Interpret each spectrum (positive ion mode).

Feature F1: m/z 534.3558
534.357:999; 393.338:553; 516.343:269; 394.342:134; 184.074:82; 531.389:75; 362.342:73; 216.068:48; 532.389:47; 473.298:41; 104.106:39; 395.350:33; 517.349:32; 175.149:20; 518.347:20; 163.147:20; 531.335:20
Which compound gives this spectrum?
Composition C27H53NO7P+; not identified further. Class: Glycerophospholipids. Confidence 0.97. Eluted at 532 s.
Peak assignments: 104.106 C5H14NO+ | 184.074 C5H15NO4P+ | 216.068 C12H10NO3+ | 362.342 C24H44NO+ | 393.338 C25H45O3+ | 516.343 C27H51NO6P+ loss of H2O | 534.357 C27H53NO7P+ precursor

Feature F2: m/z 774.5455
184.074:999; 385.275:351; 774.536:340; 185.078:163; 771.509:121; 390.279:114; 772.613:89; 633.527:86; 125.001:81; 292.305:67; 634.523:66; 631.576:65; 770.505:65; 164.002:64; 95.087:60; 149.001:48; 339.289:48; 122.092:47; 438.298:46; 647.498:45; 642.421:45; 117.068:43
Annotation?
Best ion formula, uncertain: C45H77NO7P+. Class: Glycerophospholipids. Confidence 0.81. Eluted at 797 s.
Peak assignments: 95.087 C7H11+ | 125.001 C2H6O4P+ | 149.001 C4H6O4P+ | 184.074 C5H15NO4P+ | 339.289 C21H39O3+ | 631.576 C41H75O4+ | 633.527 C43H69O3+

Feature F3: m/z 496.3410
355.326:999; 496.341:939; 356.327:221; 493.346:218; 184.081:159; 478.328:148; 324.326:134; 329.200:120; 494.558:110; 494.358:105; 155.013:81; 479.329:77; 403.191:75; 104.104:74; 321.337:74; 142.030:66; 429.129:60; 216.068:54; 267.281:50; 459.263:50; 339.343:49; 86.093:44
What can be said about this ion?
lysophosphatidylethanolamine; LPE 19:0; C24H50NO7P; [M+H]+. Eluted at 530 s.
Peak assignments: 324.326 C21H42NO+ | 355.326 C22H43O3+ | 478.328 C24H49NO6P+ loss of H2O | 496.341 C24H51NO7P+ precursor

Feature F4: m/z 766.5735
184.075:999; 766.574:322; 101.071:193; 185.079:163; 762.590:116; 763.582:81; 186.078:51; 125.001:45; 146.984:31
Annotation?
Composition C44H81NO7P+; not identified further. Class: Glycerophospholipids. Confidence 1.00. Eluted at 682 s.
Peak assignments: 125.001 C2H6O4P+ | 766.574 C44H81NO7P+ precursor

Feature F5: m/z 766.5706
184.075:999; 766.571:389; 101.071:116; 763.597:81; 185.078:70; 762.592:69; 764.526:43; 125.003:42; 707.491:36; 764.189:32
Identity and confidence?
Composition C44H81NO7P+; not identified further. Class: Glycerophospholipids. Confidence 1.00. Eluted at 715 s.

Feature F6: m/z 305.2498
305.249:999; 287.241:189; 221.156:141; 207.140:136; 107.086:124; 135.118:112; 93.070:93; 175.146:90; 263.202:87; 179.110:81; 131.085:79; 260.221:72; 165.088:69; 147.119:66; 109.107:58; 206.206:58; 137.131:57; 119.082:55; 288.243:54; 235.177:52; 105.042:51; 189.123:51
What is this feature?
Composition C20H33O2+; not identified further. Confidence 0.99. Eluted at 587 s.
Peak assignments: 93.070 C7H9+ | 107.086 C8H11+ | 131.085 C10H11+ | 135.118 C10H15+ | 147.119 C11H15+ | 179.110 C11H15O2+ | 207.140 C13H19O2+ loss of C7H14 | 221.156 C14H21O2+ loss of C6H12 | 263.202 C17H27O2+ loss of C3H6 | 287.241 C20H31O+ loss of H2O | 305.249 C20H33O2+ precursor

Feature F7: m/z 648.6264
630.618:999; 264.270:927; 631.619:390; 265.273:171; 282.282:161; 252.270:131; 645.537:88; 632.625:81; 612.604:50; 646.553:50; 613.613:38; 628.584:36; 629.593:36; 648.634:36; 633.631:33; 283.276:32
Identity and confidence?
Ion C42H82NO3+, likely [M+H]+ of C42H81NO3; structure open. Class: Sphingolipids. Confidence 0.93. Eluted at 852 s.
Peak assignments: 252.270 C17H34N+ | 264.270 C18H34N+ | 282.282 C18H36NO+ | 630.618 C42H80NO2+ loss of H2O | 648.634 C42H82NO3+ precursor

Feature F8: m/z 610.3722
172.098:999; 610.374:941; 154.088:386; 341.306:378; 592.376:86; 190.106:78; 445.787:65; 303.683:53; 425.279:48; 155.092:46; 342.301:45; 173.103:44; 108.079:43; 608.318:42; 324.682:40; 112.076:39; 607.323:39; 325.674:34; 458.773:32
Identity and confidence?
Ion C29H57NO10P+, likely [M+H]+ of C29H56NO10P; structure open. Class: Glycerophospholipids. Confidence 0.93. Eluted at 519 s.
Candidates for C29H56NO10P [M+H]+, with the chance of each: CCCCCCCCCCCCCCCCCC(=O)OCC(O)COP(=O)(O)OCC(NC(=O)CCCC)C(=O)O: 0.24 | CCCCCCCCCCCCCCCCCC(=O)OCC(O)COP(=O)(O)OCCNC(=O)CCCCC(=O)O (in silico): 0.03 | something else: 0.73
Peak assignments: 154.088 C8H12NO2+ | 172.098 C8H14NO3+ | 341.306 C21H41O3+ | 342.301 C20H40NO3+ | 610.374 C29H57NO10P+ precursor

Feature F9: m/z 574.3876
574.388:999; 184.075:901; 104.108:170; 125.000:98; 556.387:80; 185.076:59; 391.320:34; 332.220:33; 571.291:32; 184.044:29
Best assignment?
Fragments are those of a lysophosphatidylcholine. Mass fits LPC 22:3, C30H56NO7P, as [M+H]+. Eluted at 501 s.
Peak assignments: 104.108 C5H14NO+ | 125.000 C2H6O4P+ | 574.388 C30H57NO7P+ precursor

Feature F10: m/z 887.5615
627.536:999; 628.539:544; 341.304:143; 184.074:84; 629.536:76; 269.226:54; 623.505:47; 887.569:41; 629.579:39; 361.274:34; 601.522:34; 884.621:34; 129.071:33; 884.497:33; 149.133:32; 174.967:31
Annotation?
Ion C47H84O13P+, likely [M+H]+ of C47H83O13P; structure open. Class: Glycerophospholipids. Confidence 0.92. Eluted at 664 s.
Peak assignments: 269.226 C20H29+ | 341.304 C21H41O3+ | 887.569 C47H84O13P+ precursor

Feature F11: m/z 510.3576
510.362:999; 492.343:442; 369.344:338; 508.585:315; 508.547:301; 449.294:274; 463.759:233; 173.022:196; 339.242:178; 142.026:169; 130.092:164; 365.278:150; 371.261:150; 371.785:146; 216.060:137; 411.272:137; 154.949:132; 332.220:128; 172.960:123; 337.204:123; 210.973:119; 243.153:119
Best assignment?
[M+H]+ of LPE 20:0, C25H52NO7P (rule-based lipid annotation). Eluted at 562 s.
Peak assignments: 142.026 C2H9NO4P+ | 173.022 C3H10O6P+ | 371.261 C17H40O6P+ | 411.272 C23H40O4P+ loss of C2H13NO3 | 492.343 C25H51NO6P+ loss of H2O | 510.362 C25H53NO7P+ precursor

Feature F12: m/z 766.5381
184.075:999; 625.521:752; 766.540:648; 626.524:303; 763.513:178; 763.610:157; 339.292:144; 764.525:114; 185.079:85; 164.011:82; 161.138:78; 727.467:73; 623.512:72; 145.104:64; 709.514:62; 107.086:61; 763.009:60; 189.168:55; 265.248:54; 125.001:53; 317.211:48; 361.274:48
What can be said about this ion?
Composition C43H77NO8P+; not identified further. Class: Glycerophospholipids. Confidence 0.98. Eluted at 792 s.
Peak assignments: 107.086 C8H11+ | 125.001 C2H6O4P+ | 164.011 C4H7NO4P+ | 317.211 C20H29O3+ | 339.292 C21H39O3+ | 361.274 C23H37O3+ | 709.514 C41H74O7P+ loss of C2H3NO | 766.540 C43H77NO8P+ precursor

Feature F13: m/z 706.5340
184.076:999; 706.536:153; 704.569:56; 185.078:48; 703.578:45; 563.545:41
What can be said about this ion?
Ion C38H77NO8P+, likely [M+H]+ of C38H76NO8P; structure open. Class: Glycerophospholipids. Confidence 0.96. Eluted at 652 s.
Peak assignments: 563.545 C37H71O3+ | 706.536 C38H77NO8P+ precursor

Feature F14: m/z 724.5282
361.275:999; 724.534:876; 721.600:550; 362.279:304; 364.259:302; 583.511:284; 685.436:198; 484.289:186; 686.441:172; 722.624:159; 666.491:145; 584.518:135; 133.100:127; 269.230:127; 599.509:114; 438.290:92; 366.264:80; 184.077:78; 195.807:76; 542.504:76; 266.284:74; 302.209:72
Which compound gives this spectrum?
Composition C41H75NO7P+; not identified further. Class: Glycerophospholipids. Confidence 0.99. Eluted at 835 s.
Peak assignments: 133.100 C10H13+ | 184.077 C12H10NO+ | 266.284 C18H36N+ | 269.230 C20H29+ | 361.275 C23H37O3+ | 364.259 C18H39NO4P+ | 484.289 C25H43NO6P+ | 583.511 C39H67O3+ | 584.518 C35H71NO3P+ | 599.509 C39H67O4+ | 666.491 C38H69NO6P+ loss of C3H6O | 724.534 C41H75NO7P+ precursor

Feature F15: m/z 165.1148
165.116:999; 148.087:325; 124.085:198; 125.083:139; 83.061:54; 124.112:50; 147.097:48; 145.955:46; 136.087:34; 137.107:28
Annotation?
Composition C8H13N4+; not identified further. Confidence 1.00. Eluted at 877 s.
Peak assignments: 83.061 C4H7N2+ loss of C4H6N2 | 125.083 C5H9N4+ loss of C3H4 | 136.087 C7H10N3+ loss of CH3N | 148.087 C8H10N3+ loss of NH3 | 165.116 C8H13N4+ precursor

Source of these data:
Organism: Mus musculus
MS platform: maXis
Study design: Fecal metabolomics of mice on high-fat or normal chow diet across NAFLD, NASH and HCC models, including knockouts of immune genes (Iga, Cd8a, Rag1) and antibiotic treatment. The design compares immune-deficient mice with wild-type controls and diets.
Sample: method: reverse phase C18, ESI positive, maXis Impact HD; time: 6 months; strain: C57Bl/6; genotype: Cd8a knockout; extract: ethanol-water (9:1); antibiotics: none; health: obese, CD8KO; treatment: high-fat diet; material: feces
Dataset: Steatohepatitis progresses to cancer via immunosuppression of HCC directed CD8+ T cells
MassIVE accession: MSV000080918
